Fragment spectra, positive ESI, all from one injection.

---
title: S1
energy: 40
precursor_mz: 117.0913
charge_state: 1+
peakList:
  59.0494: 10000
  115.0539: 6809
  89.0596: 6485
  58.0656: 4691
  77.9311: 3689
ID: Assigned ions: 89.0596 C4H9O2+, 59.0494 C3H7O+. Composition C6H13O2+; not identified further. Possibly formed in the source. Eluted at 22.6 min.

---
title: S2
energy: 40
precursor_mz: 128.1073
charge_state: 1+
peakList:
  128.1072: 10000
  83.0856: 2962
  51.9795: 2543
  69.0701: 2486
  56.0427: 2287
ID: Composition C7H14NO+; not identified further. Eluted at 22.7 min.

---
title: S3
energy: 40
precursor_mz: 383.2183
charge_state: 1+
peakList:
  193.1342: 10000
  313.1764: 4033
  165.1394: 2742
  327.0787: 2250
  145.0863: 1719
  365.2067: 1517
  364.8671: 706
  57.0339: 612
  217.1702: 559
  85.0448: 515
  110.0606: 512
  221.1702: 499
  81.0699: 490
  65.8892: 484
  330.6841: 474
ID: Fragments: 313.1764 C15H25N2O5+, 193.1342 C11H17N2O+, 165.1394 C10H17N2+, 145.0863 C7H13O3+. Best formula C19H30N2O6 as [M+H]+; not identified further. Eluted at 22.8 min.

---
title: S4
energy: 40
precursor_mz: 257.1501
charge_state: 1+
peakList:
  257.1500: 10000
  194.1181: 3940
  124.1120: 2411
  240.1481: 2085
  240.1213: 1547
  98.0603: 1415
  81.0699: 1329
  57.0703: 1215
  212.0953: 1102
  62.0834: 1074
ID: Fragment formulas: 194.1181 C11H16NO2+, 124.1120 C8H14N+, 98.0603 C5H8NO+, 81.0699 C6H9+. Tentative composition C12H21N2O4+. Eluted at 22.9 min.

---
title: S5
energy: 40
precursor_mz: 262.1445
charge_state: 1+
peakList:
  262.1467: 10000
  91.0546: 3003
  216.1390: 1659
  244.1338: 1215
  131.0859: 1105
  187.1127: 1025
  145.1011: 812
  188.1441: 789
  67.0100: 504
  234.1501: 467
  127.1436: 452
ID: No annotation. Eluted at 24.2 min.

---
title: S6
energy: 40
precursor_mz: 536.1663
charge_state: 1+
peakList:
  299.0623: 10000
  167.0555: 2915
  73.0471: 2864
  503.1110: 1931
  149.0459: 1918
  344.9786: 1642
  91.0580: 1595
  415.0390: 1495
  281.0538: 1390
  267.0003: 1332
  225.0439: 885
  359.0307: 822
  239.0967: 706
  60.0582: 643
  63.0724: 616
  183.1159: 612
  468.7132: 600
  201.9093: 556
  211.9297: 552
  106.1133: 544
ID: No confident match or formula. Eluted at 24.4 min.

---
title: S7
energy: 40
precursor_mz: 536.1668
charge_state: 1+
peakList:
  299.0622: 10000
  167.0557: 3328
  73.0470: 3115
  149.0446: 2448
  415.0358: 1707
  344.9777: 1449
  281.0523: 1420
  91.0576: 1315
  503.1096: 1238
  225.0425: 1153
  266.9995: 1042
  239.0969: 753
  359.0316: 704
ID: Unassigned. Eluted at 25.0 min.

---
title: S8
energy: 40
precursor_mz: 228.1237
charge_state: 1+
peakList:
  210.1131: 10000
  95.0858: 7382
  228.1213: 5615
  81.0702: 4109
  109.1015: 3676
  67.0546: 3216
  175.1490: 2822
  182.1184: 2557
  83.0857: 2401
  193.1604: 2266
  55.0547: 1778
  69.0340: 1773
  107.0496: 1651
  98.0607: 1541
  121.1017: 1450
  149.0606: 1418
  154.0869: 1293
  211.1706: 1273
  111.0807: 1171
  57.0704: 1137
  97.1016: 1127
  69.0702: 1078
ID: Peaks explained: 210.1131 C11H16NO3+, 95.0858 C7H11+. Composition C11H18NO4+; not identified further. Eluted at 25.1 min.

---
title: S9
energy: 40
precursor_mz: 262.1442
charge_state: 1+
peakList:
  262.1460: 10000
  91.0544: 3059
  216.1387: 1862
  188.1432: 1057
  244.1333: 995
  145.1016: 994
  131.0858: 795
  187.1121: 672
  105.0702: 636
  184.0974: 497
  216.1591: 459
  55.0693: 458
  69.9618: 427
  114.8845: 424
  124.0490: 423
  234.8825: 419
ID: C15H20NO3+; most likely C15H19NO3 as [M+H]+. No structure assigned. Eluted at 25.2 min.

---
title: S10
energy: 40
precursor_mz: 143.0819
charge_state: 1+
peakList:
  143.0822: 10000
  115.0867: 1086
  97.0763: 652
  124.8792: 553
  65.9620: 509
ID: Composition C6H11N2O2+; not identified further. Eluted at 25.3 min.
Chance of each structure for C6H10N2O2 [M+H]+: Cyclo(-Ala-Ala), CC1NC(=O)C(C)NC1=O, p=0.28 | 2-(3-oxopiperazin-1-yl)acetaldehyde, O=CCN1CCNC(=O)C1, p=0.04 | none of these, p=0.68

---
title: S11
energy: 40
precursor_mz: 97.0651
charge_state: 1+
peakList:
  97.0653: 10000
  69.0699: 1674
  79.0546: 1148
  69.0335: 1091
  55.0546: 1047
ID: Composition C6H9O+; not identified further. Eluted at 25.8 min.
Chance of each structure: 2-cyclohexen-1-one, O=C1C=CCCC1 as [M+H]+, p=0.10 | 5-hexenoic acid, C=CCCCC(=O)O as [M+H-H2O]+, p=0.03 | none of these, p=0.87

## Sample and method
Acquired on: Thermo Q Exactive HF-X Orbitrap
Run details: run type: pooled QC; method: positive ion data-dependent MS/MS; material: Blood (serum); chromatography: HILIC; SeQuant ZIC- pHILIC (150 x 2.1mm,5um)
Project: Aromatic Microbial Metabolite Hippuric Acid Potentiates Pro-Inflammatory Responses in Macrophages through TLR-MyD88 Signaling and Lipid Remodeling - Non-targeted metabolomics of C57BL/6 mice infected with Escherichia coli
